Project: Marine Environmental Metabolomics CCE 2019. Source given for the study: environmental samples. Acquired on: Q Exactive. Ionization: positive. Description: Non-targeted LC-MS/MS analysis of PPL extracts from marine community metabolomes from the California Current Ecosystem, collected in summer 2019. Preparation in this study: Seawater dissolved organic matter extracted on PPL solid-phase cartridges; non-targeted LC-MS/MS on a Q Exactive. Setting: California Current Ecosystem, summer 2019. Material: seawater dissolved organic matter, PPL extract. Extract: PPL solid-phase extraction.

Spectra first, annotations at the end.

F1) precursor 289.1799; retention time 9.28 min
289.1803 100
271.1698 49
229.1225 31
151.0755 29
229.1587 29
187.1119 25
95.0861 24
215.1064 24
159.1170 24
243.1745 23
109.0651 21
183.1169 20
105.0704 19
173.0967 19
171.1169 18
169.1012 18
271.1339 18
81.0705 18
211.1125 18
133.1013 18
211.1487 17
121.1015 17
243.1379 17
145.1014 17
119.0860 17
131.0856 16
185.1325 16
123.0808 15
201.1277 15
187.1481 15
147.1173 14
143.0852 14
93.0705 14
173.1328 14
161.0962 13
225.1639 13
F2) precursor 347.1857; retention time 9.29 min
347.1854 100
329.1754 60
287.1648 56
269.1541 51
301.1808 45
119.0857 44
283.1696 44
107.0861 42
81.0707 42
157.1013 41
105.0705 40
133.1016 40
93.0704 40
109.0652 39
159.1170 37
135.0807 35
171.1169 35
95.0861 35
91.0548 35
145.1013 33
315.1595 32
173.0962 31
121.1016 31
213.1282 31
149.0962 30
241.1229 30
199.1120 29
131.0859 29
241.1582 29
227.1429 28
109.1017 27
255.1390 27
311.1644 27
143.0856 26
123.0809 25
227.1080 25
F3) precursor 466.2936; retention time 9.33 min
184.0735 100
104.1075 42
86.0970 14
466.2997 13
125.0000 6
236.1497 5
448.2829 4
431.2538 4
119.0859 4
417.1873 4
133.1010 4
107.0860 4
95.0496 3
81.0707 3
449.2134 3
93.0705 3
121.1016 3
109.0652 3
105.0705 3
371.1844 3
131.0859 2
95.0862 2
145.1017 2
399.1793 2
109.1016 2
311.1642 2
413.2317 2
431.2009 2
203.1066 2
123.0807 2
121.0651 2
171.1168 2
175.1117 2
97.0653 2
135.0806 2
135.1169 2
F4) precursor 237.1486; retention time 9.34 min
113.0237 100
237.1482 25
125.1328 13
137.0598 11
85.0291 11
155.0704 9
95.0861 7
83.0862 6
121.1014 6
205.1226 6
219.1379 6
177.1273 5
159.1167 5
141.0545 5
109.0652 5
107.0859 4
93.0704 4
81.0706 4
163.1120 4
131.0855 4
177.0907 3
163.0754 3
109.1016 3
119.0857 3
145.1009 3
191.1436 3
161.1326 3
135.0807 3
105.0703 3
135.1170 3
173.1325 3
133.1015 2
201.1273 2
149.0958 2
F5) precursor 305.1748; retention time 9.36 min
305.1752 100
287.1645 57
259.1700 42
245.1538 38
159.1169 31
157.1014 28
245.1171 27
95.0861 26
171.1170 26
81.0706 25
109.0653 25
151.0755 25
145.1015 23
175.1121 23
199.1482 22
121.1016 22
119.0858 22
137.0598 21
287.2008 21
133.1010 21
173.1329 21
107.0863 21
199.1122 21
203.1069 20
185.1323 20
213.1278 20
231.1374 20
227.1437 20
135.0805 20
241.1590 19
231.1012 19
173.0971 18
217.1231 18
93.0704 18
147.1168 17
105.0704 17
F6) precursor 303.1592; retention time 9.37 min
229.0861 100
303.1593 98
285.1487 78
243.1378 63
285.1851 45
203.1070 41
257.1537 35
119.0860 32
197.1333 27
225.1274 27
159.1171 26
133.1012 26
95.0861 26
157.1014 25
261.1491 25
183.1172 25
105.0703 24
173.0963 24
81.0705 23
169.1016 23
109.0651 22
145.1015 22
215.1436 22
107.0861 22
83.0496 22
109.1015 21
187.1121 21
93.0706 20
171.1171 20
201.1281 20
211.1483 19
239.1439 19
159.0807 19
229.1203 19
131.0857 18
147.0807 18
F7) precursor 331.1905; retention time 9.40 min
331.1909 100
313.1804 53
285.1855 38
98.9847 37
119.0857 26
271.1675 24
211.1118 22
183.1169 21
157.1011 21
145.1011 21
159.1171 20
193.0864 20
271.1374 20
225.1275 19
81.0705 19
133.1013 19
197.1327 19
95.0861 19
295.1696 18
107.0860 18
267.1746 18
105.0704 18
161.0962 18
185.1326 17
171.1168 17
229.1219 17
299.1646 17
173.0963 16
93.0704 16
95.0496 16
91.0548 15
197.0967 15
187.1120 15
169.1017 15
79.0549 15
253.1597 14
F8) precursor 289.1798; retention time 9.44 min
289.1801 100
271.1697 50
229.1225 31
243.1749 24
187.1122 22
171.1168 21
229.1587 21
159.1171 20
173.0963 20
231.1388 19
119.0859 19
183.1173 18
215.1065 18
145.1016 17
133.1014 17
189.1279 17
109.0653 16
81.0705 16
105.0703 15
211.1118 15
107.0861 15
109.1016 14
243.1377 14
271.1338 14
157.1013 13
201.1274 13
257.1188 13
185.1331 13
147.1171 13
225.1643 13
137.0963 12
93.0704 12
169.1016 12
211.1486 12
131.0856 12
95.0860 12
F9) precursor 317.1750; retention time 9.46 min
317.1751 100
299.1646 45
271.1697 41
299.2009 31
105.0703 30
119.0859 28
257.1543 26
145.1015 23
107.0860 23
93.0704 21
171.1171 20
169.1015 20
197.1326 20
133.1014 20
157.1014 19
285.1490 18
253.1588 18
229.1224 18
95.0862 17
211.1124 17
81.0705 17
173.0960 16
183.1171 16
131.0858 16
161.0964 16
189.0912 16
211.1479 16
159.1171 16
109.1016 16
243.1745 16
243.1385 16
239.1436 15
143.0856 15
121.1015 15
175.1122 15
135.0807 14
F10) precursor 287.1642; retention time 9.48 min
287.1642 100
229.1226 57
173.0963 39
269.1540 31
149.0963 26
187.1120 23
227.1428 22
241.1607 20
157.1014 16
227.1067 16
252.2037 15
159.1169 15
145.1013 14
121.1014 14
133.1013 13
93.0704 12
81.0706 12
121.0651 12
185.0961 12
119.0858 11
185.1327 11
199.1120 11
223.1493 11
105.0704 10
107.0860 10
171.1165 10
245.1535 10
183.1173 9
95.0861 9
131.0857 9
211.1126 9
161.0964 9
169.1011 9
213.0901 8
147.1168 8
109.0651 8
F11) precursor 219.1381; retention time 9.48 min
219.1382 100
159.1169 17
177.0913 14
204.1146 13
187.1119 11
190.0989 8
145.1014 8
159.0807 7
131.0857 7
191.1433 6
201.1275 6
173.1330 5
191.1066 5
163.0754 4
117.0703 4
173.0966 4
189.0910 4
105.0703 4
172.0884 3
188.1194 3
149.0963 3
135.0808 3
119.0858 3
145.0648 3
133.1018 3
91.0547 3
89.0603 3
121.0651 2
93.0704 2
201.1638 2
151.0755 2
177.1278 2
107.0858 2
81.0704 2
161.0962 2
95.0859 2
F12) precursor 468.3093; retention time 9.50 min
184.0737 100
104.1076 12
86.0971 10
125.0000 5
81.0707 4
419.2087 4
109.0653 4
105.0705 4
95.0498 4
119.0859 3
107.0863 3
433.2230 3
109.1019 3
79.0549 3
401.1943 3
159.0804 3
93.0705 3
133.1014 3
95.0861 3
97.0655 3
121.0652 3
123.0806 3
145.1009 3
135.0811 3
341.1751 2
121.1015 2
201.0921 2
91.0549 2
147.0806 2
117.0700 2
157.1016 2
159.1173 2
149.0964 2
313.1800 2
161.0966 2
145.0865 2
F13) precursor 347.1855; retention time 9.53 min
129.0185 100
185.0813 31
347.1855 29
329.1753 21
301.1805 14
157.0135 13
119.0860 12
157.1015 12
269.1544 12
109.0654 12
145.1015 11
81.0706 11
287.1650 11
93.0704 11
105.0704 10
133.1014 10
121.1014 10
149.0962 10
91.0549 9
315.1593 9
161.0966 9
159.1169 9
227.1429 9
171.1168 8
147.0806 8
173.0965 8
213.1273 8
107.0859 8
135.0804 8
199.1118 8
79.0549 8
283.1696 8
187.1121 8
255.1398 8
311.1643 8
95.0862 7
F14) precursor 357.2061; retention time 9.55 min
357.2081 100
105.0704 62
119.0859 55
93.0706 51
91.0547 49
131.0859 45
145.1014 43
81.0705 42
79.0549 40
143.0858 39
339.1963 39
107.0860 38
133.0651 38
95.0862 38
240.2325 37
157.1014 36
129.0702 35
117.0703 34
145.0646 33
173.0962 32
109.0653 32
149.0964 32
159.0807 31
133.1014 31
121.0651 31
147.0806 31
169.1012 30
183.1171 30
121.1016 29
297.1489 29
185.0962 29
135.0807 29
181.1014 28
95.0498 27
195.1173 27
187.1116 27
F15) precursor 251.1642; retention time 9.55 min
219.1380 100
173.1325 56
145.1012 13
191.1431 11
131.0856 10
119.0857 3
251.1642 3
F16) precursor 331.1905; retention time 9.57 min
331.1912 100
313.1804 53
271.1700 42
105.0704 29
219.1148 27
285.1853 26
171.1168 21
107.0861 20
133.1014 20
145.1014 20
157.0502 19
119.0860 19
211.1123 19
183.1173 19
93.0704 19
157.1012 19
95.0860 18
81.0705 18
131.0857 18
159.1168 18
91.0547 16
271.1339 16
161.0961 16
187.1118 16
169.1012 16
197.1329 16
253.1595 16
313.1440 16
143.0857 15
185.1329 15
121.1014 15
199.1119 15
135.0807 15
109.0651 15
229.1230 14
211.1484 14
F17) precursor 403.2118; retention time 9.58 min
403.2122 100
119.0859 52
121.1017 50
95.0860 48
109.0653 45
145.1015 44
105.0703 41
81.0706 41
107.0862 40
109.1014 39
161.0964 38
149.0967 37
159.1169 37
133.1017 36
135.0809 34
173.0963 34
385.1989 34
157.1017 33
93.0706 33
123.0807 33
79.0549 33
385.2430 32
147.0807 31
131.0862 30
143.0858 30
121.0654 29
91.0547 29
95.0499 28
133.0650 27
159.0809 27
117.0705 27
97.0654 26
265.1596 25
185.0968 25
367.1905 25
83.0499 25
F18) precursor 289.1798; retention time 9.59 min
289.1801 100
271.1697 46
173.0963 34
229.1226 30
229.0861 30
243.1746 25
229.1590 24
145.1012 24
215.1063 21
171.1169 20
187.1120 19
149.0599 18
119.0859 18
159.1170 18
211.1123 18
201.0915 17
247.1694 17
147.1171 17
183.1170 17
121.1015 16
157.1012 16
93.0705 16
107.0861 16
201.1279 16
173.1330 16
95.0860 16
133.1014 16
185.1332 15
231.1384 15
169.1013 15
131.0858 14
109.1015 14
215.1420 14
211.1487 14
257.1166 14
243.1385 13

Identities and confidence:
F1 (289.1799): Ion formula C18H25O3+; adduct and structure open.
Assigned peaks: 81.0705 C6H9+ | 93.0705 C7H9+ | 95.0861 C7H11+ | 105.0704 C8H9+ | 109.0651 C7H9O+ | 119.0860 C9H11+ | 121.1015 C9H13+ | 123.0808 C8H11O+ | 131.0856 C10H11+ | 143.0852 C11H11+ | 147.1173 C11H15+ | 151.0755 C9H11O2+ | 159.1170 C12H15+ | 161.0962 C11H13O+ | 169.1012 C13H13+ | 171.1169 C13H15+ | 173.0967 C12H13O+ | 173.1328 C13H17+ | 183.1169 C14H15+ | 185.1325 C14H17+ | 187.1119 C13H15O+ | 187.1481 C14H19+ | 201.1277 C14H17O+ loss of C4H8O2 | 211.1125 C15H15O+ loss of C3H10O2 | 211.1487 C16H19+ loss of C2H6O3 | 225.1639 C17H21+ loss of CH2O2 + H2O | 229.1225 C15H17O2+ loss of C3H8O | 229.1587 C16H21O+ loss of C2H4O2 | 243.1745 C17H23O+ loss of CH2O2 | 271.1698 C18H23O2+ loss of H2O | 289.1803 C18H25O3+ (precursor)
F2 (347.1857): Ion formula C20H27O5+; adduct and structure open. Estimated probability 1.00.
Assigned peaks: 81.0707 C6H9+ | 91.0548 C7H7+ | 93.0704 C7H9+ | 95.0861 C7H11+ | 105.0705 C8H9+ | 107.0861 C8H11+ | 109.0652 C7H9O+ | 109.1017 C8H13+ | 119.0857 C9H11+ | 121.1016 C9H13+ | 123.0809 C8H11O+ | 131.0859 C10H11+ | 135.0807 C9H11O+ | 143.0856 C11H11+ | 149.0962 C10H13O+ | 157.1013 C12H13+ | 159.1170 C12H15+ | 171.1169 C13H15+ | 173.0962 C12H13O+ | 199.1120 C14H15O+ | 213.1282 C15H17O+ | 227.1080 C15H15O2+ | 241.1229 C16H17O2+ | 255.1390 C17H19O2+ loss of C3H8O3 | 269.1541 C18H21O2+ loss of C2H6O3 | 283.1696 C19H23O2+ loss of CH2O2 + H2O | 287.1648 C18H23O3+ loss of C2H4O2 | 301.1808 C19H25O3+ loss of CH2O2 | 311.1644 C20H23O3+ loss of 2 H2O | 315.1595 C19H23O4+ loss of CH4O | 329.1754 C20H25O4+ loss of H2O | 347.1854 C20H27O5+ (precursor)
F3 (466.2936): Level 3: LPC 14:1 | C22H44NO7P | [M+H]+. The chain is known only by its carbons and double bonds.
Assigned peaks: 86.0970 C5H12N+ | 104.1075 C5H14NO+ | 125.0000 C2H6O4P+ | 184.0735 C5H15NO4P+ | 448.2829 C22H43NO6P+ loss of H2O | 466.2997 C22H45NO7P+ (precursor)
F4 (237.1486): Ion formula C14H21O3+; adduct and structure open.
Assigned peaks: 83.0862 C6H11+ | 85.0291 C4H5O2+ | 95.0861 C7H11+ | 109.0652 C7H9O+ | 113.0237 C5H5O3+ | 121.1014 C9H13+ | 125.1328 C9H17+ | 137.0598 C8H9O2+ | 141.0545 C7H9O3+ loss of C7H12 | 155.0704 C8H11O3+ loss of C6H10 | 159.1167 C12H15+ loss of C2H6O3 | 177.1273 C12H17O+ loss of C2H4O2 | 205.1226 C13H17O2+ loss of CH4O | 219.1379 C14H19O2+ loss of H2O | 237.1482 C14H21O3+ (precursor)
F5 (305.1748): Ion formula C18H25O4+; adduct and structure open.
Assigned peaks: 81.0706 C6H9+ | 93.0704 C7H9+ | 95.0861 C7H11+ | 105.0704 C8H9+ | 107.0863 C8H11+ | 109.0653 C7H9O+ | 119.0858 C9H11+ | 121.1016 C9H13+ | 135.0805 C9H11O+ | 137.0598 C8H9O2+ | 147.1168 C11H15+ | 151.0755 C9H11O2+ | 157.1014 C12H13+ | 159.1169 C12H15+ | 171.1170 C13H15+ | 173.0971 C12H13O+ | 173.1329 C13H17+ | 175.1121 C12H15O+ | 185.1323 C14H17+ | 199.1122 C14H15O+ | 199.1482 C15H19+ | 203.1069 C13H15O2+ | 213.1278 C15H17O+ loss of C3H8O3 | 217.1231 C14H17O2+ loss of C4H8O2 | 227.1437 C16H19O+ loss of C2H6O3 | 241.1590 C17H21O+ loss of CH2O2 + H2O | 245.1538 C16H21O2+ loss of C2H4O2 | 259.1700 C17H23O2+ loss of CH2O2 | 287.1645 C18H23O3+ loss of H2O | 305.1752 C18H25O4+ (precursor)
F6 (303.1592): Ion formula C18H23O4+; adduct and structure open.
Assigned peaks: 81.0705 C6H9+ | 83.0496 C5H7O+ | 93.0706 C7H9+ | 95.0861 C7H11+ | 105.0703 C8H9+ | 107.0861 C8H11+ | 109.0651 C7H9O+ | 109.1015 C8H13+ | 119.0860 C9H11+ | 131.0857 C10H11+ | 147.0807 C10H11O+ | 157.1014 C12H13+ | 159.0807 C11H11O+ | 159.1171 C12H15+ | 169.1016 C13H13+ | 171.1171 C13H15+ | 173.0963 C12H13O+ | 183.1172 C14H15+ | 187.1121 C13H15O+ | 197.1333 C15H17+ | 201.1281 C14H17O+ | 203.1070 C13H15O2+ | 211.1483 C16H19+ loss of C2H4O4 | 215.1436 C15H19O+ loss of C3H4O3 | 225.1274 C16H17O+ loss of C2H6O3 | 229.0861 C14H13O3+ loss of C4H10O | 239.1439 C17H19O+ loss of CH2O2 + H2O | 257.1537 C17H21O2+ loss of CH2O2 | 261.1491 C16H21O3+ loss of C2H2O | 285.1487 C18H21O3+ loss of H2O | 303.1593 C18H23O4+ (precursor)
F7 (331.1905): Ion formula C20H27O4+; adduct and structure open. Estimated probability 1.00.
Assigned peaks: 79.0549 C6H7+ | 81.0705 C6H9+ | 91.0548 C7H7+ | 93.0704 C7H9+ | 95.0496 C6H7O+ | 95.0861 C7H11+ | 105.0704 C8H9+ | 107.0860 C8H11+ | 119.0857 C9H11+ | 157.1011 C12H13+ | 159.1171 C12H15+ | 161.0962 C11H13O+ | 169.1017 C13H13+ | 171.1168 C13H15+ | 173.0963 C12H13O+ | 183.1169 C14H15+ | 185.1326 C14H17+ | 187.1120 C13H15O+ | 193.0864 C11H13O3+ | 197.0967 C14H13O+ | 197.1327 C15H17+ | 211.1118 C15H15O+ | 225.1275 C16H17O+ | 253.1597 C18H21O+ loss of C2H6O3 | 267.1746 C19H23O+ loss of CH2O2 + H2O | 285.1855 C19H25O2+ loss of CH2O2 | 295.1696 C20H23O2+ loss of 2 H2O | 299.1646 C19H23O3+ loss of CH4O | 313.1804 C20H25O3+ loss of H2O | 331.1909 C20H27O4+ (precursor)
F8 (289.1798): Ion formula C18H25O3+; adduct and structure open.
Assigned peaks: 81.0705 C6H9+ | 93.0704 C7H9+ | 95.0860 C7H11+ | 105.0703 C8H9+ | 107.0861 C8H11+ | 109.0653 C7H9O+ | 109.1016 C8H13+ | 119.0859 C9H11+ | 131.0856 C10H11+ | 137.0963 C9H13O+ | 147.1171 C11H15+ | 157.1013 C12H13+ | 159.1171 C12H15+ | 169.1016 C13H13+ | 171.1168 C13H15+ | 173.0963 C12H13O+ | 183.1173 C14H15+ | 185.1331 C14H17+ | 187.1122 C13H15O+ | 189.1279 C13H17O+ | 201.1274 C14H17O+ loss of C4H8O2 | 211.1118 C15H15O+ loss of C3H10O2 | 211.1486 C16H19+ loss of C2H6O3 | 215.1065 C14H15O2+ loss of C4H10O | 225.1643 C17H21+ loss of CH2O2 + H2O | 229.1225 C15H17O2+ loss of C3H8O | 229.1587 C16H21O+ loss of C2H4O2 | 231.1388 C15H19O2+ loss of C3H6O | 243.1749 C17H23O+ loss of CH2O2 | 271.1697 C18H23O2+ loss of H2O | 289.1801 C18H25O3+ (precursor)
F9 (317.1750): Ion formula C19H25O4+; adduct and structure open. Estimated probability 1.00.
Assigned peaks: 81.0705 C6H9+ | 93.0704 C7H9+ | 95.0862 C7H11+ | 105.0703 C8H9+ | 107.0860 C8H11+ | 109.1016 C8H13+ | 119.0859 C9H11+ | 121.1015 C9H13+ | 131.0858 C10H11+ | 135.0807 C9H11O+ | 143.0856 C11H11+ | 157.1014 C12H13+ | 159.1171 C12H15+ | 161.0964 C11H13O+ | 169.1015 C13H13+ | 171.1171 C13H15+ | 173.0960 C12H13O+ | 175.1122 C12H15O+ | 183.1171 C14H15+ | 189.0912 C12H13O2+ | 197.1326 C15H17+ | 211.1124 C15H15O+ | 229.1224 C15H17O2+ loss of C4H8O2 | 239.1436 C17H19O+ loss of C2H6O3 | 243.1385 C16H19O2+ loss of C3H6O2 | 243.1745 C17H23O+ loss of C2H2O3 | 253.1588 C18H21O+ loss of CH2O2 + H2O | 257.1543 C17H21O2+ loss of C2H4O2 | 271.1697 C18H23O2+ loss of CH2O2 | 285.1490 C18H21O3+ loss of CH4O | 299.1646 C19H23O3+ loss of H2O | 317.1751 C19H25O4+ (precursor)
F10 (287.1642): Ion formula C18H23O3+; adduct and structure open.
Assigned peaks: 81.0706 C6H9+ | 93.0704 C7H9+ | 95.0861 C7H11+ | 105.0704 C8H9+ | 107.0860 C8H11+ | 109.0651 C7H9O+ | 119.0858 C9H11+ | 121.0651 C8H9O+ | 121.1014 C9H13+ | 131.0857 C10H11+ | 147.1168 C11H15+ | 149.0963 C10H13O+ | 157.1014 C12H13+ | 159.1169 C12H15+ | 161.0964 C11H13O+ | 169.1011 C13H13+ | 171.1165 C13H15+ | 173.0963 C12H13O+ | 183.1173 C14H15+ | 185.0961 C13H13O+ | 185.1327 C14H17+ | 187.1120 C13H15O+ | 199.1120 C14H15O+ loss of C4H8O2 | 211.1126 C15H15O+ loss of C3H8O2 | 223.1493 C17H19+ loss of CH2O2 + H2O | 227.1067 C15H15O2+ loss of C3H8O | 229.1226 C15H17O2+ loss of C3H6O | 269.1540 C18H21O2+ loss of H2O | 287.1642 C18H23O3+ (precursor)
F11 (219.1381): Ion formula C14H19O2+; adduct and structure open. Estimated probability 1.00.
Assigned peaks: 81.0704 C6H9+ | 91.0547 C7H7+ | 93.0704 C7H9+ | 95.0859 C7H11+ | 105.0703 C8H9+ | 107.0858 C8H11+ | 117.0703 C9H9+ | 119.0858 C9H11+ | 121.0651 C8H9O+ loss of C6H10O | 131.0857 C10H11+ loss of C4H8O2 | 135.0808 C9H11O+ loss of C5H8O | 145.0648 C10H9O+ loss of C4H10O | 149.0963 C10H13O+ loss of C4H6O | 151.0755 C9H11O2+ loss of C5H8 | 159.0807 C11H11O+ loss of C3H8O | 159.1169 C12H15+ loss of C2H4O2 | 161.0962 C11H13O+ loss of C3H6O | 163.0754 C10H11O2+ loss of C4H8 | 172.0884 C12H12O+• | 173.0966 C12H13O+ loss of C2H6O | 173.1330 C13H17+ loss of CH2O2 | 177.0913 C11H13O2+ loss of C3H6 | 177.1278 C12H17O+ loss of C2H2O | 187.1119 C13H15O+ loss of CH4O | 188.1194 C13H16O+• | 189.0910 C12H13O2+ loss of C2H6 | 190.0989 C12H14O2+• | 191.1066 C12H15O2+ loss of C2H4 | 191.1433 C13H19O+ loss of CO | 201.1275 C14H17O+ loss of H2O | 204.1146 C13H16O2+• | 219.1382 C14H19O2+ (precursor)
F12 (468.3093): Fragments are those of a lysophosphatidylcholine. Mass fits LPC 14:0, C22H46NO7P, as [M+H]+.
Assigned peaks: 86.0971 C5H12N+ | 104.1076 C5H14NO+ | 125.0000 C2H6O4P+ | 184.0737 C5H15NO4P+
F13 (347.1855): Ion formula C20H27O5+; adduct and structure open.
Assigned peaks: 79.0549 C6H7+ | 81.0706 C6H9+ | 91.0549 C7H7+ | 93.0704 C7H9+ | 95.0862 C7H11+ | 105.0704 C8H9+ | 107.0859 C8H11+ | 109.0654 C7H9O+ | 119.0860 C9H11+ | 121.1014 C9H13+ | 129.0185 C5H5O4+ | 135.0804 C9H11O+ | 147.0806 C10H11O+ | 149.0962 C10H13O+ | 157.0135 C6H5O5+ | 157.1015 C12H13+ | 159.1169 C12H15+ | 161.0966 C11H13O+ | 171.1168 C13H15+ | 173.0965 C12H13O+ | 185.0813 C9H13O4+ | 187.1121 C13H15O+ | 199.1118 C14H15O+ | 213.1273 C15H17O+ | 255.1398 C17H19O2+ loss of C3H8O3 | 269.1544 C18H21O2+ loss of C2H6O3 | 283.1696 C19H23O2+ loss of CH2O2 + H2O | 287.1650 C18H23O3+ loss of C2H4O2 | 301.1805 C19H25O3+ loss of CH2O2 | 315.1593 C19H23O4+ loss of CH4O | 329.1753 C20H25O4+ loss of H2O | 347.1855 C20H27O5+ (precursor)
F14 (357.2061): Level 3: related to the [M+H]+ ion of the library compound, CC1=CC(=O)CC2C1CCC(C)C21COC(c2ccoc2)C1=O, with +C3H6 (+42.0470 Da). 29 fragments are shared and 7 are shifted. Formula C22H28O4, [M+H]+. The scaffold is a hypothesis.
Assigned peaks: 79.0549 C6H7+ | 81.0705 C6H9+ | 91.0547 C7H7+ | 93.0706 C7H9+ | 95.0498 C6H7O+ | 95.0862 C7H11+ | 105.0704 C8H9+ | 107.0860 C8H11+ | 117.0703 C9H9+ | 119.0859 C9H11+ | 121.0651 C8H9O+ | 121.1016 C9H13+ | 129.0702 C10H9+ | 131.0859 C10H11+ | 133.0651 C9H9O+ | 143.0858 C11H11+ | 145.0646 C10H9O+ | 147.0806 C10H11O+ | 149.0964 C10H13O+ | 157.1014 C12H13+ | 159.0807 C11H11O+ | 169.1012 C13H13+ | 181.1014 C14H13+ | 183.1171 C14H15+ | 185.0962 C13H13O+ | 187.1116 C13H15O+ | 195.1173 C15H15+ | 357.2081 C22H29O4+ (precursor)
F15 (251.1642): C15H23O3+; most likely C15H22O3 as [M+H]+. No structure assigned.
Assigned peaks: 131.0856 C10H11+ | 173.1325 C13H17+ loss of C2H6O3 | 191.1431 C13H19O+ loss of C2H4O2 | 219.1380 C14H19O2+ loss of CH4O | 251.1642 C15H23O3+ (precursor)
Candidates for C15H22O3 [M+H]+, with the chance of each: C=C1C2CCC(C)(C)C1CCC(=O)C2C(=O)OC 6% | 3-(2-adamantyl)-2-(methoxymethyl)prop-2-enoic acid, COCC(=CC1C2CC3CC(C2)CC1C3)C(=O)O 4% | something else 90%
F16 (331.1905): Ion formula C20H27O4+; adduct and structure open. Estimated probability 1.00.
Assigned peaks: 81.0705 C6H9+ | 91.0547 C7H7+ | 93.0704 C7H9+ | 95.0860 C7H11+ | 105.0704 C8H9+ | 107.0861 C8H11+ | 109.0651 C7H9O+ | 119.0860 C9H11+ | 121.1014 C9H13+ | 131.0857 C10H11+ | 135.0807 C9H11O+ | 143.0857 C11H11+ | 157.0502 C7H9O4+ | 157.1012 C12H13+ | 159.1168 C12H15+ | 161.0961 C11H13O+ | 169.1012 C13H13+ | 171.1168 C13H15+ | 183.1173 C14H15+ | 185.1329 C14H17+ | 187.1118 C13H15O+ | 197.1329 C15H17+ | 199.1119 C14H15O+ | 211.1123 C15H15O+ | 211.1484 C16H19+ | 229.1230 C15H17O2+ | 253.1595 C18H21O+ loss of C2H6O3 | 271.1339 C17H19O3+ loss of C3H8O | 271.1700 C18H23O2+ loss of C2H4O2 | 285.1853 C19H25O2+ loss of CH2O2 | 313.1804 C20H25O3+ loss of H2O | 331.1912 C20H27O4+ (precursor)
F17 (403.2118): Ion formula C23H31O6+; adduct and structure open.
Assigned peaks: 79.0549 C6H7+ | 81.0706 C6H9+ | 83.0499 C5H7O+ | 91.0547 C7H7+ | 93.0706 C7H9+ | 95.0499 C6H7O+ | 95.0860 C7H11+ | 97.0654 C6H9O+ | 105.0703 C8H9+ | 107.0862 C8H11+ | 109.0653 C7H9O+ | 109.1014 C8H13+ | 117.0705 C9H9+ | 119.0859 C9H11+ | 121.0654 C8H9O+ | 121.1017 C9H13+ | 123.0807 C8H11O+ | 131.0862 C10H11+ | 133.0650 C9H9O+ | 135.0809 C9H11O+ | 143.0858 C11H11+ | 147.0807 C10H11O+ | 149.0967 C10H13O+ | 157.1017 C12H13+ | 159.0809 C11H11O+ | 159.1169 C12H15+ | 161.0964 C11H13O+ | 173.0963 C12H13O+ | 185.0968 C13H13O+ | 265.1596 C19H21O+ | 403.2122 C23H31O6+ (precursor)
F18 (289.1798): Ion formula C18H25O3+; adduct and structure open.
Assigned peaks: 93.0705 C7H9+ | 95.0860 C7H11+ | 107.0861 C8H11+ | 109.1015 C8H13+ | 119.0859 C9H11+ | 121.1015 C9H13+ | 131.0858 C10H11+ | 147.1171 C11H15+ | 149.0599 C9H9O2+ | 157.1012 C12H13+ | 159.1170 C12H15+ | 169.1013 C13H13+ | 171.1169 C13H15+ | 173.0963 C12H13O+ | 173.1330 C13H17+ | 183.1170 C14H15+ | 185.1332 C14H17+ | 187.1120 C13H15O+ | 201.0915 C13H13O2+ loss of C5H12O | 201.1279 C14H17O+ loss of C4H8O2 | 211.1123 C15H15O+ loss of C3H10O2 | 211.1487 C16H19+ loss of C2H6O3 | 229.1226 C15H17O2+ loss of C3H8O | 229.1590 C16H21O+ loss of C2H4O2 | 231.1384 C15H19O2+ loss of C3H6O | 243.1385 C16H19O2+ loss of C2H6O | 243.1746 C17H23O+ loss of CH2O2 | 247.1694 C16H23O2+ loss of C2H2O | 271.1697 C18H23O2+ loss of H2O | 289.1801 C18H25O3+ (precursor)
